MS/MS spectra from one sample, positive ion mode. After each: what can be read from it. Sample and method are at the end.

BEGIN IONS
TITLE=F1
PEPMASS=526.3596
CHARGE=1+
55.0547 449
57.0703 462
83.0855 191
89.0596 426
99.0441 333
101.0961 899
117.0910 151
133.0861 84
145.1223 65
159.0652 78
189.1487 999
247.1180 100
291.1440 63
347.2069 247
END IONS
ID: Ion C25H52NO10+, likely [M+NH4]+ of C25H48O10; structure open. RT 5.2 min.
Structure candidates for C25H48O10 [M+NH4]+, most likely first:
- bis[2-[2-(2-butoxyethoxy)ethoxy]ethyl] pentanedioate, CCCCOCCOCCOCCOC(=O)CCCC(=O)OCCOCCOCCOCCCC 34%
- CCCCOCCOCCOCCOC(=O)CCC(CCOCCOCCOCCCC)C(=O)O 3%
- other 63%
Peak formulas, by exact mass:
- 247.1180: C11H19O6+
- 189.1487: C10H21O3+
- 159.0652: C7H11O4+
- 145.1223: C8H17O2+
- 133.0861: C6H13O3+
- 117.0910: C6H13O2+
- 101.0961: C6H13O+
- 99.0441: C5H7O2+
- 89.0596: C4H9O2+
- 83.0855: C6H11+
- 57.0703: C4H9+
- 55.0547: C4H7+

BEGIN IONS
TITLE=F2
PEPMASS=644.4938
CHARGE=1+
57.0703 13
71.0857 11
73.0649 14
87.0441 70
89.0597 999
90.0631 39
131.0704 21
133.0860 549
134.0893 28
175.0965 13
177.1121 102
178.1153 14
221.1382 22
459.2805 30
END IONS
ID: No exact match. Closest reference: Polidocanol, CCCCCCCCCCCCOCCOCCOCCOCCOCCOCCOCCOCCOCCO ([M+NH4]+ 600.4681), shifted by +44.0262 (+C2H4O). 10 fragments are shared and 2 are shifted. Ion C32H70NO11+, neutral C32H66O11. Treat the relationship as a lead only. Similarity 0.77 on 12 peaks. RT 5.8 min.
Peak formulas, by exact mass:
- 459.2805: C20H43O11+
- 221.1382: C10H21O5+
- 177.1121: C8H17O4+
- 175.0965: C8H15O4+
- 133.0860: C6H13O3+
- 131.0704: C6H11O3+
- 89.0597: C4H9O2+
- 87.0441: C4H7O2+
- 73.0649: C4H9O+
- 71.0857: C5H11+
- 57.0703: C4H9+

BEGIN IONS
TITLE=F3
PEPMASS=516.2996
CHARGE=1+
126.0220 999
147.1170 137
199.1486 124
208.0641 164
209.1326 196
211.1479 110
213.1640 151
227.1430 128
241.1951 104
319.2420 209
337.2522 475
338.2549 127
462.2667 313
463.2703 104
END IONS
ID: C26H45NO7S, [M+H]+: Taurocholic acid or an isomer (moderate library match). CC(CCC(=O)NCCS(=O)(=O)O)C1CCC2C3C(O)CC4CC(O)CCC4(C)C3CC(O)C12C. Class: Lipids and lipid-like molecules > Steroids and steroid derivatives. RT 3.8 min.
Peak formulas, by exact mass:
- 462.2667: C26H40NO4S+ loss of 3 H2O
- 337.2522: C24H33O+
- 319.2420: C24H31+
- 241.1951: C18H25+
- 227.1430: C16H19O+
- 213.1640: C16H21+
- 211.1479: C16H19+
- 209.1326: C16H17+
- 208.0641: C7H14NO4S+
- 199.1486: C15H19+
- 147.1170: C11H15+
- 126.0220: C2H8NO3S+

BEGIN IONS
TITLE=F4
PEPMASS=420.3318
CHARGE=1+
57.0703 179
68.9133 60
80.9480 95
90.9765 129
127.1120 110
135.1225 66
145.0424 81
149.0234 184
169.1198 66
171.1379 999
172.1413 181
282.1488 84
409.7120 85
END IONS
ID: Ion C22H46NO6+, likely [M+NH4]+ of C22H42O6; structure open. RT 6.7 min.
Structure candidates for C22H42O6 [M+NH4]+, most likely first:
- 2-[2-(2-octanoyloxyethoxy)ethoxy]ethyl octanoate, CCCCCCCC(=O)OCCOCCOCCOC(=O)CCCCCCC 19%
- Triethylene glycol bis(2-ethylhexanoate), CCCCC(CC)C(=O)OCCOCCOCCOC(=O)C(CC)CCCC 4%
- other 77%
Peak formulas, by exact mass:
- 171.1379: C10H19O2+
- 127.1120: C8H15O+
- 57.0703: C4H9+

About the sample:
Organism: Mus sp.
Mass spectrometer: Q Exactive
Material: small intestine lumen contents
Data set: Mice GI lumen contents
Repository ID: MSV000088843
